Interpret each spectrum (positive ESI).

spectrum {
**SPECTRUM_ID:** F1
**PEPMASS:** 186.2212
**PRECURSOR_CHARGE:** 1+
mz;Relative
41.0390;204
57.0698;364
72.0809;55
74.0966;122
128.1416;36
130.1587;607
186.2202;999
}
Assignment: Composition C12H28N+; not identified further. Class: Organonitrogen compounds.
Peak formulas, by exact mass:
41.0390 C3H5+
57.0698 C4H9+
72.0809 C4H10N+
74.0966 C4H12N+
130.1587 C8H20N+ (loss of C4H8)
186.2202 C12H28N+ precursor

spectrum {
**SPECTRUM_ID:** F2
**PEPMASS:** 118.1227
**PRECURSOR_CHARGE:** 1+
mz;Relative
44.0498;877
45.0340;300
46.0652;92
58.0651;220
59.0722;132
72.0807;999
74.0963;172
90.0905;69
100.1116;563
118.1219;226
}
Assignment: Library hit: N,N-Diethylethanolamine; C6H15NO; [M+H]+; CCN(CC)CCO.
Peak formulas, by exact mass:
44.0498 C2H6N+ (loss of C4H10O)
45.0340 C2H5O+ (loss of C4H11N)
46.0652 C2H8N+ (loss of C4H8O)
58.0651 C3H8N+ (loss of C3H8O)
72.0807 C4H10N+ (loss of C2H6O)
74.0963 C4H12N+ (loss of C2H4O)
100.1116 C6H14N+ (loss of H2O)
118.1219 C6H16NO+ precursor

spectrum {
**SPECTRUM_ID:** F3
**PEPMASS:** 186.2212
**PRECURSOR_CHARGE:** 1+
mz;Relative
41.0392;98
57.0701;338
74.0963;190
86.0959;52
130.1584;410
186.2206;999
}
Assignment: Composition C12H28N+; not identified further.
Peak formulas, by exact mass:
41.0392 C3H5+
57.0701 C4H9+
74.0963 C4H12N+
86.0959 C5H12N+
130.1584 C8H20N+ (loss of C4H8)
186.2206 C12H28N+ precursor

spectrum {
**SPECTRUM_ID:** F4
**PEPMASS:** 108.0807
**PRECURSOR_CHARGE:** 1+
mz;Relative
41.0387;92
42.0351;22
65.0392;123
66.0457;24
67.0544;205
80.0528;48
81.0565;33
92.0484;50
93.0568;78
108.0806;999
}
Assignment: Neutral formula C7H9N ([M+H]+); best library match 2,6-Dimethylpyridine, SMILES c1cc(C)nc(C)c1. Compound class: Pyridines and derivatives.
Peak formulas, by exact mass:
41.0387 C3H5+ (loss of C4H5N)
65.0392 C5H5+ (loss of C2H5N)
67.0544 C5H7+ (loss of C2H3N)
92.0484 C6H6N+ (loss of CH4)
93.0568 C6H7N+•
108.0806 C7H10N+ precursor

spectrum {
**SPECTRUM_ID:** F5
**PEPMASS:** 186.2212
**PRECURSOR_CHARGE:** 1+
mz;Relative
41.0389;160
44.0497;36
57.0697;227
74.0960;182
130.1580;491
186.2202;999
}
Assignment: Composition C12H28N+; not identified further. Class: Organonitrogen compounds.
Peak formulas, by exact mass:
41.0389 C3H5+
44.0497 C2H6N+
57.0697 C4H9+
74.0960 C4H12N+
130.1580 C8H20N+ (loss of C4H8)
186.2202 C12H28N+ precursor

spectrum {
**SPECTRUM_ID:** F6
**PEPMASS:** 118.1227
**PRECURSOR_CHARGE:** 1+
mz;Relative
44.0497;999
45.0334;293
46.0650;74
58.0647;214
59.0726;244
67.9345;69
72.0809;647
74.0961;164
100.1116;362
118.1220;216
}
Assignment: [M+H]+, C6H15NO, CCN(CC)CCO, N,N-Diethylethanolamine [level 2].
Peak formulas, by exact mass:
44.0497 C2H6N+ (loss of C4H10O)
45.0334 C2H5O+ (loss of C4H11N)
46.0650 C2H8N+ (loss of C4H8O)
58.0647 C3H8N+ (loss of C3H8O)
72.0809 C4H10N+ (loss of C2H6O)
74.0961 C4H12N+ (loss of C2H4O)
100.1116 C6H14N+ (loss of H2O)
118.1220 C6H16NO+ precursor

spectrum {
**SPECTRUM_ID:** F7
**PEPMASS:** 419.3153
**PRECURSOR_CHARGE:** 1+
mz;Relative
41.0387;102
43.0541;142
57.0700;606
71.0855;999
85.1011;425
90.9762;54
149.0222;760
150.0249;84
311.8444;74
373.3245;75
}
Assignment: Neutral formula C26H42O4 ([M+H]+); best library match Bis(3,5,5-trimethylhexyl) phthalate, SMILES CC(CCOC(=O)c1ccccc1C(=O)OCCC(C)CC(C)(C)C)CC(C)(C)C. A positional isomer or stereoisomer could give the same spectrum.
Peak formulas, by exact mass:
43.0541 C3H7+
57.0700 C4H9+
71.0855 C5H11+
85.1011 C6H13+
149.0222 C8H5O3+

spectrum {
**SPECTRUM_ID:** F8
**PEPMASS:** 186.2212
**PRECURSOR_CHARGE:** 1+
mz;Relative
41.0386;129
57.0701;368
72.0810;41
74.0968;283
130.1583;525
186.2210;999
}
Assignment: Composition C12H28N+; not identified further.
Peak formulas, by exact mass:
41.0386 C3H5+
57.0701 C4H9+
72.0810 C4H10N+
74.0968 C4H12N+
130.1583 C8H20N+ (loss of C4H8)
186.2210 C12H28N+ precursor

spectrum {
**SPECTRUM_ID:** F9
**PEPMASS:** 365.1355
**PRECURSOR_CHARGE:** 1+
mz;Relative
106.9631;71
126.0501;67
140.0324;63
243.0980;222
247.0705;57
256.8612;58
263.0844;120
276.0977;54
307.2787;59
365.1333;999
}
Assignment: Unknown.

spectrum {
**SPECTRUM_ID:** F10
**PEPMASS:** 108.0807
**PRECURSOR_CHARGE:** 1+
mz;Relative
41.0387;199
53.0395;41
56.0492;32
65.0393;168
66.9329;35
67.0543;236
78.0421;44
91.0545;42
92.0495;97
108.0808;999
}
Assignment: Composition C7H10N+; not identified further. Class: Pyridines and derivatives.
Peak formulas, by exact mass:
41.0387 C3H5+ (loss of C4H5N)
56.0492 C3H6N+ (loss of C4H4)
65.0393 C5H5+ (loss of C2H5N)
67.0543 C5H7+ (loss of C2H3N)
91.0545 C7H7+ (loss of NH3)
92.0495 C6H6N+ (loss of CH4)
108.0808 C7H10N+ precursor

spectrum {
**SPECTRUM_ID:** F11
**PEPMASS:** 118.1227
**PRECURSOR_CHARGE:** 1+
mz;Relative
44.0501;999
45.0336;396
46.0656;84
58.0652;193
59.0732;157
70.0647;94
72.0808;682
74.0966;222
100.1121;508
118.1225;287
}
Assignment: Putatively N,N-Diethylethanolamine (C6H15NO, [M+H]+): CCN(CC)CCO. Compound class: Organonitrogen compounds.
Peak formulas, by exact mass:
44.0501 C2H6N+ (loss of C4H10O)
45.0336 C2H5O+ (loss of C4H11N)
46.0656 C2H8N+ (loss of C4H8O)
58.0652 C3H8N+ (loss of C3H8O)
70.0647 C4H8N+ (loss of C2H8O)
72.0808 C4H10N+ (loss of C2H6O)
74.0966 C4H12N+ (loss of C2H4O)
100.1121 C6H14N+ (loss of H2O)
118.1225 C6H16NO+ precursor

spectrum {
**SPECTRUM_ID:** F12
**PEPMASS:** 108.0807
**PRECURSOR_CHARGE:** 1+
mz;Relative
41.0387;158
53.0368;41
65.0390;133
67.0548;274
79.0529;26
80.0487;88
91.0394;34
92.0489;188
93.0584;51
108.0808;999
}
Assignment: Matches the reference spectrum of 2,6-Dimethylpyridine. Formula C7H9N, ion [M+H]+, structure Cc1cccc(C)n1. (Organoheterocyclic compounds > Pyridines and derivatives).
Peak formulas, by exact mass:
41.0387 C3H5+ (loss of C4H5N)
65.0390 C5H5+ (loss of C2H5N)
67.0548 C5H7+ (loss of C2H3N)
80.0487 C5H6N+ (loss of C2H4)
92.0489 C6H6N+ (loss of CH4)
108.0808 C7H10N+ precursor

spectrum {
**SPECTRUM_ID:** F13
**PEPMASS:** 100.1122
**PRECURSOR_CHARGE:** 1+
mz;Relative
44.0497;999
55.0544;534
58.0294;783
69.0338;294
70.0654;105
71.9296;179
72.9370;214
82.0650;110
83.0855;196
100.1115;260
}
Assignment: C6H14N+; most likely C6H13N as [M+H]+. No structure assigned.
Peak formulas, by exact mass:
44.0497 C2H6N+ (loss of C4H8)
55.0544 C4H7+ (loss of C2H7N)
70.0654 C4H8N+ (loss of C2H6)
83.0855 C6H11+ (loss of NH3)
100.1115 C6H14N+ precursor
Ranked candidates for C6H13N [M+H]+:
CC1CCCCN1, p=0.13
Cyclohexylamine, NC1CCCCC1, p=0.06
2,5-dimethylpyrrolidine, CC1CCC(C)N1, p=0.03
something else, p=0.78

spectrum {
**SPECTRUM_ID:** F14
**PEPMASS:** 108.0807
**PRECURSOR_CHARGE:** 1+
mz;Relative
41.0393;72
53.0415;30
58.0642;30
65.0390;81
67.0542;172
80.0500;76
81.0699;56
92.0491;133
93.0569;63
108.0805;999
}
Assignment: Level 3: C7H9N | [M+H]+ | 2,6-Dimethylpyridine or isomer | Cc1cccc(C)n1 The isomer 3,5-Dimethylpyridine (Cc1cncc(C)c1) fits about as well. (Organoheterocyclic compounds / Pyridines and derivatives).
Peak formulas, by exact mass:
41.0393 C3H5+ (loss of C4H5N)
65.0390 C5H5+ (loss of C2H5N)
67.0542 C5H7+ (loss of C2H3N)
80.0500 C5H6N+ (loss of C2H4)
92.0491 C6H6N+ (loss of CH4)
93.0569 C6H7N+•
108.0805 C7H10N+ precursor

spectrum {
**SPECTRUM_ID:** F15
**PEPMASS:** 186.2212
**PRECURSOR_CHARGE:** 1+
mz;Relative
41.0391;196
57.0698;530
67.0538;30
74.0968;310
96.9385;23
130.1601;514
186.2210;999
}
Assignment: Composition C12H28N+; not identified further. Class: Organonitrogen compounds.
Peak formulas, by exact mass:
41.0391 C3H5+
57.0698 C4H9+
74.0968 C4H12N+
186.2210 C12H28N+ precursor

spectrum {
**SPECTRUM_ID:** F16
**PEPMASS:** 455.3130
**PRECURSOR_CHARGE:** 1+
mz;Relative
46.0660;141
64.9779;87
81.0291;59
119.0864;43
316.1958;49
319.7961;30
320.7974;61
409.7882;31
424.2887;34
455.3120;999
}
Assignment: Unassigned.

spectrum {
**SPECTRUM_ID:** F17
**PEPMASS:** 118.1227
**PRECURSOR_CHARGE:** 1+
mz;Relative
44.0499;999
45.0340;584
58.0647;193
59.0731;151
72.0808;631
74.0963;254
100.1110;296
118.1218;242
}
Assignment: [M+H]+ of N,N-Diethylethanolamine (C6H15NO); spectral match. CCN(CC)CCO.
Peak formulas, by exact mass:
44.0499 C2H6N+ (loss of C4H10O)
45.0340 C2H5O+ (loss of C4H11N)
58.0647 C3H8N+ (loss of C3H8O)
72.0808 C4H10N+ (loss of C2H6O)
74.0963 C4H12N+ (loss of C2H4O)
100.1110 C6H14N+ (loss of H2O)
118.1218 C6H16NO+ precursor

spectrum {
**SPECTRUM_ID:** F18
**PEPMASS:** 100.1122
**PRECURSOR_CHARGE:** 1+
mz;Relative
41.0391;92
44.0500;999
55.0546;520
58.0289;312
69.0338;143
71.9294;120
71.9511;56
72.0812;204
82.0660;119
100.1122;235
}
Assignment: C6H14N+; most likely C6H13N as [M+H]+. No structure assigned.
Peak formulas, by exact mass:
41.0391 C3H5+ (loss of C3H9N)
44.0500 C2H6N+ (loss of C4H8)
55.0546 C4H7+ (loss of C2H7N)
72.0812 C4H10N+ (loss of C2H4)
100.1122 C6H14N+ precursor
Ranked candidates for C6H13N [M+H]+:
CC1CCCCN1, p=0.13
Cyclohexylamine, NC1CCCCC1, p=0.06
2,5-dimethylpyrrolidine, CC1CCC(C)N1, p=0.03
something else, p=0.78

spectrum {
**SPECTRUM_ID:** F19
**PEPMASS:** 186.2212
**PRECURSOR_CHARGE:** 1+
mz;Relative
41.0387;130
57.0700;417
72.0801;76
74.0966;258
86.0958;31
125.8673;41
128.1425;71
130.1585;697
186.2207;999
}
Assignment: Neutral formula C12H27N ([M+H]+); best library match Tributylamine, SMILES CCCCN(CCCC)CCCC.
Peak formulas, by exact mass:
57.0700 C4H9+
72.0801 C4H10N+
74.0966 C4H12N+
86.0958 C5H12N+
128.1425 C8H18N+ (loss of C4H10)
130.1585 C8H20N+ (loss of C4H8)
186.2207 C12H28N+ precursor

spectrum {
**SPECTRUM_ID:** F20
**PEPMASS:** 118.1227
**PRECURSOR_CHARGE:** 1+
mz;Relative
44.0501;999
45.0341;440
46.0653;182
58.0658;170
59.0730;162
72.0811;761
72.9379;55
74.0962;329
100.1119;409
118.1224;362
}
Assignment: Putatively N,N-Diethylethanolamine (C6H15NO, [M+H]+): C(CO)N(CC)CC. Class: Organic nitrogen compounds / Organonitrogen compounds.
Peak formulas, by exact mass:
44.0501 C2H6N+ (loss of C4H10O)
45.0341 C2H5O+ (loss of C4H11N)
46.0653 C2H8N+ (loss of C4H8O)
58.0658 C3H8N+ (loss of C3H8O)
72.0811 C4H10N+ (loss of C2H6O)
74.0962 C4H12N+ (loss of C2H4O)
100.1119 C6H14N+ (loss of H2O)
118.1224 C6H16NO+ precursor

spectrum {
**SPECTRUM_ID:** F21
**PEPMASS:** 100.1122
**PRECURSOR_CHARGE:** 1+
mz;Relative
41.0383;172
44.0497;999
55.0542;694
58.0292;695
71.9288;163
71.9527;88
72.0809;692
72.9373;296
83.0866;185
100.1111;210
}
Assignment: C6H14N+; most likely C6H13N as [M+H]+. No structure assigned.
Peak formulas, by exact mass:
41.0383 C3H5+ (loss of C3H9N)
44.0497 C2H6N+ (loss of C4H8)
55.0542 C4H7+ (loss of C2H7N)
72.0809 C4H10N+ (loss of C2H4)
100.1111 C6H14N+ precursor
Ranked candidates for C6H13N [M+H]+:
CC1CCCCN1, p=0.13
Cyclohexylamine, NC1CCCCC1, p=0.06
2,5-dimethylpyrrolidine, CC1CCC(C)N1, p=0.03
something else, p=0.78

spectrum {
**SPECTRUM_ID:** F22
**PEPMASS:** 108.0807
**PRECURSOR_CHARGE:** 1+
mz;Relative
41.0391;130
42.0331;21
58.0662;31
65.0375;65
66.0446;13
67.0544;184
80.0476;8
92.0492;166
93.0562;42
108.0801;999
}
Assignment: C7H9N, seen as [M+H]+. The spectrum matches 2,6-Dimethylpyridine, Cc1cccc(C)n1 (MSI level 2).
Peak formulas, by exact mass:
41.0391 C3H5+ (loss of C4H5N)
42.0331 C2H4N+ (loss of C5H6)
65.0375 C5H5+ (loss of C2H5N)
67.0544 C5H7+ (loss of C2H3N)
92.0492 C6H6N+ (loss of CH4)
93.0562 C6H7N+•
108.0801 C7H10N+ precursor

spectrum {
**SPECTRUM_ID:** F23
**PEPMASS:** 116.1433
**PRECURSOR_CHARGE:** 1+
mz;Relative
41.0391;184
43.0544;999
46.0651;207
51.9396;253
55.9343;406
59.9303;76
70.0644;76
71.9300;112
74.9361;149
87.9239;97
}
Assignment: C7H18N+; most likely C7H17N as [M+H]+. No structure assigned.
Peak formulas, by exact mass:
41.0391 C3H5+ (loss of C4H13N)
43.0544 C3H7+ (loss of C4H11N)
46.0651 C2H8N+ (loss of C5H10)
Ranked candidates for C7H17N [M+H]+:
N,N-dimethylpentan-1-amine, CCCCCN(C)C, p=0.10
something else, p=0.90

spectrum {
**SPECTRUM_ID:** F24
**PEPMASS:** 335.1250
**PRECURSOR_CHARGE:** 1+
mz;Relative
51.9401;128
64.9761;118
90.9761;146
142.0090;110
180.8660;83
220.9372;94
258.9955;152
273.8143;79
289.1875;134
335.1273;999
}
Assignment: No confident match or formula.

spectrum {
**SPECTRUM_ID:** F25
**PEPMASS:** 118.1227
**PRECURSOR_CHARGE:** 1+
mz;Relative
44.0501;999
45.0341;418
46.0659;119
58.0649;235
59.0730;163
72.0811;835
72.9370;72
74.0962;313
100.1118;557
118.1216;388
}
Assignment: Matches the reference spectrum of N,N-Diethylethanolamine. Formula C6H15NO, ion [M+H]+, structure CCN(CC)CCO.
Peak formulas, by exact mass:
44.0501 C2H6N+ (loss of C4H10O)
45.0341 C2H5O+ (loss of C4H11N)
46.0659 C2H8N+ (loss of C4H8O)
58.0649 C3H8N+ (loss of C3H8O)
72.0811 C4H10N+ (loss of C2H6O)
74.0962 C4H12N+ (loss of C2H4O)
100.1118 C6H14N+ (loss of H2O)
118.1216 C6H16NO+ precursor

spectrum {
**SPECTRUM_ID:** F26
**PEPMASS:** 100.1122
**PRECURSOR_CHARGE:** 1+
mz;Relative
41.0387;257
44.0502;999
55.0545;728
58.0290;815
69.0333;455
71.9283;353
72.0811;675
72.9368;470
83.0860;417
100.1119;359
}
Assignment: C6H14N+; most likely C6H13N as [M+H]+. No structure assigned.
Peak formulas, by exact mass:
41.0387 C3H5+ (loss of C3H9N)
44.0502 C2H6N+ (loss of C4H8)
55.0545 C4H7+ (loss of C2H7N)
72.0811 C4H10N+ (loss of C2H4)
83.0860 C6H11+ (loss of NH3)
100.1119 C6H14N+ precursor
Ranked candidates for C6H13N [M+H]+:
CC1CCCCN1, p=0.13
Cyclohexylamine, NC1CCCCC1, p=0.06
2,5-dimethylpyrrolidine, CC1CCC(C)N1, p=0.03
something else, p=0.78

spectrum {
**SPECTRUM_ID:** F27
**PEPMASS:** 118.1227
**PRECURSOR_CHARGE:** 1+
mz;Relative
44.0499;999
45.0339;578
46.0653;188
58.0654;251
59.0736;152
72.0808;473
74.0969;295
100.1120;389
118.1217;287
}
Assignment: Putatively N,N-Diethylethanolamine (C6H15NO, [M+H]+): CCN(CC)CCO.
Peak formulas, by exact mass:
44.0499 C2H6N+ (loss of C4H10O)
45.0339 C2H5O+ (loss of C4H11N)
46.0653 C2H8N+ (loss of C4H8O)
58.0654 C3H8N+ (loss of C3H8O)
72.0808 C4H10N+ (loss of C2H6O)
74.0969 C4H12N+ (loss of C2H4O)
100.1120 C6H14N+ (loss of H2O)
118.1217 C6H16NO+ precursor

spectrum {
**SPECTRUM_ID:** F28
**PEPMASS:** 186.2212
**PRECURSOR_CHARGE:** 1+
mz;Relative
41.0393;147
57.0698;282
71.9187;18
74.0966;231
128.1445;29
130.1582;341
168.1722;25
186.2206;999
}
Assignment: Composition C12H28N+; not identified further. Class: Organonitrogen compounds.
Peak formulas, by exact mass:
41.0393 C3H5+
57.0698 C4H9+
74.0966 C4H12N+
130.1582 C8H20N+ (loss of C4H8)
186.2206 C12H28N+ precursor

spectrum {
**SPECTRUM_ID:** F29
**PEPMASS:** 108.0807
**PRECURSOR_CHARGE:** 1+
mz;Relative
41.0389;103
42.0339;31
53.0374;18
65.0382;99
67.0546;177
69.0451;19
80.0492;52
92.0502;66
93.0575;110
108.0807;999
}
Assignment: C7H9N, seen as [M+H]+. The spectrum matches 2,6-Dimethylpyridine, Cc1cccc(C)n1 (MSI level 2). Compound class: Organoheterocyclic compounds > Pyridines and derivatives.
Peak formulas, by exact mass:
41.0389 C3H5+ (loss of C4H5N)
42.0339 C2H4N+ (loss of C5H6)
65.0382 C5H5+ (loss of C2H5N)
67.0546 C5H7+ (loss of C2H3N)
80.0492 C5H6N+ (loss of C2H4)
92.0502 C6H6N+ (loss of CH4)
93.0575 C6H7N+•
108.0807 C7H10N+ precursor

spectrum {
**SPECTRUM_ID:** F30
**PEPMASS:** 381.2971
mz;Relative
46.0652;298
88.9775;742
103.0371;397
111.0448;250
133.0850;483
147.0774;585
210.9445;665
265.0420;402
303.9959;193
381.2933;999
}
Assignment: Unassigned.

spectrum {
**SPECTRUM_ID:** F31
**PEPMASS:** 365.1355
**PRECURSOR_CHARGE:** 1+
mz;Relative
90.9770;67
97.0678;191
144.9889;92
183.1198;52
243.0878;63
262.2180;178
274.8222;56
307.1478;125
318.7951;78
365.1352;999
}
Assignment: No confident match or formula.

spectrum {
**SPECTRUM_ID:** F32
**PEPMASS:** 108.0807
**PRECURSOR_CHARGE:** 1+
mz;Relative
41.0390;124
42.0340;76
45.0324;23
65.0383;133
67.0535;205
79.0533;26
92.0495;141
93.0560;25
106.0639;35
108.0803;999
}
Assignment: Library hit: 2,6-Dimethylpyridine; C7H9N; [M+H]+; c1cc(C)nc(C)c1.
Peak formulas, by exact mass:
41.0390 C3H5+ (loss of C4H5N)
42.0340 C2H4N+ (loss of C5H6)
65.0383 C5H5+ (loss of C2H5N)
67.0535 C5H7+ (loss of C2H3N)
79.0533 C6H7+ (loss of CH3N)
92.0495 C6H6N+ (loss of CH4)
108.0803 C7H10N+ precursor

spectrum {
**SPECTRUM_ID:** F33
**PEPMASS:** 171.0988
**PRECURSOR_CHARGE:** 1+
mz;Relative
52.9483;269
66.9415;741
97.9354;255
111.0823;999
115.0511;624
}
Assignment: No annotation.

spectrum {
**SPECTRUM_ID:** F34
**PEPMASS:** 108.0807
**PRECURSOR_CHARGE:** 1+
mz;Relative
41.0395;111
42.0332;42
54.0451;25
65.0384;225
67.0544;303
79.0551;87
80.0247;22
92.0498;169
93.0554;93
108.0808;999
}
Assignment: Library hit: 2,6-Dimethylpyridine; C7H9N; [M+H]+; Cc1cccc(C)n1.
Peak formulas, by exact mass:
42.0332 C2H4N+ (loss of C5H6)
65.0384 C5H5+ (loss of C2H5N)
67.0544 C5H7+ (loss of C2H3N)
92.0498 C6H6N+ (loss of CH4)
108.0808 C7H10N+ precursor

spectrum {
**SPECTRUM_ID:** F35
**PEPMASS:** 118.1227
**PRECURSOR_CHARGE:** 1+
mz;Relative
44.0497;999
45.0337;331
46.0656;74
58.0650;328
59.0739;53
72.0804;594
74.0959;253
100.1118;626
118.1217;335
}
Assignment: C6H15NO, seen as [M+H]+. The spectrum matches N,N-Diethylethanolamine, CCN(CC)CCO (MSI level 2).
Peak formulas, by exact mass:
44.0497 C2H6N+ (loss of C4H10O)
45.0337 C2H5O+ (loss of C4H11N)
46.0656 C2H8N+ (loss of C4H8O)
58.0650 C3H8N+ (loss of C3H8O)
72.0804 C4H10N+ (loss of C2H6O)
74.0959 C4H12N+ (loss of C2H4O)
100.1118 C6H14N+ (loss of H2O)
118.1217 C6H16NO+ precursor

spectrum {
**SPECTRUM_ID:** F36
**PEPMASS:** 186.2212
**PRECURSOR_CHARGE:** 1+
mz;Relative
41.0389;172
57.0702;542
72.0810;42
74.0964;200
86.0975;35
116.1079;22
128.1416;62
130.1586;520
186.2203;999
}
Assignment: Composition C12H28N+; not identified further. Class: Organonitrogen compounds.
Peak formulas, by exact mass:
41.0389 C3H5+
57.0702 C4H9+
72.0810 C4H10N+
74.0964 C4H12N+
130.1586 C8H20N+ (loss of C4H8)
186.2203 C12H28N+ precursor

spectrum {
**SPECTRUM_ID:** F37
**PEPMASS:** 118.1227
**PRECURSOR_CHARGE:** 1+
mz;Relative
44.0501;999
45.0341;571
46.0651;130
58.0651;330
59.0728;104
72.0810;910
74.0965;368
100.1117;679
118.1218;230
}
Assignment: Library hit: N,N-Diethylethanolamine; C6H15NO; [M+H]+; CCN(CC)CCO. (Organic nitrogen compounds > Organonitrogen compounds).
Peak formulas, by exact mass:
44.0501 C2H6N+ (loss of C4H10O)
45.0341 C2H5O+ (loss of C4H11N)
46.0651 C2H8N+ (loss of C4H8O)
58.0651 C3H8N+ (loss of C3H8O)
72.0810 C4H10N+ (loss of C2H6O)
74.0965 C4H12N+ (loss of C2H4O)
100.1117 C6H14N+ (loss of H2O)
118.1218 C6H16NO+ precursor

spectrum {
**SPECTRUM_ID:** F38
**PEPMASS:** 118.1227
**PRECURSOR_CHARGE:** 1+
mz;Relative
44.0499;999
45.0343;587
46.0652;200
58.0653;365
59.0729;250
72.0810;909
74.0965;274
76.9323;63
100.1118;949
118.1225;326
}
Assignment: [M+H]+, C6H15NO, CCN(CC)CCO, N,N-Diethylethanolamine [level 2].
Peak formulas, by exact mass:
44.0499 C2H6N+ (loss of C4H10O)
45.0343 C2H5O+ (loss of C4H11N)
46.0652 C2H8N+ (loss of C4H8O)
58.0653 C3H8N+ (loss of C3H8O)
72.0810 C4H10N+ (loss of C2H6O)
74.0965 C4H12N+ (loss of C2H4O)
100.1118 C6H14N+ (loss of H2O)
118.1225 C6H16NO+ precursor

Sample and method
Source: Homo sapiens
Mass spectrometer: 6545 Q-TOF LC/MS
Dataset: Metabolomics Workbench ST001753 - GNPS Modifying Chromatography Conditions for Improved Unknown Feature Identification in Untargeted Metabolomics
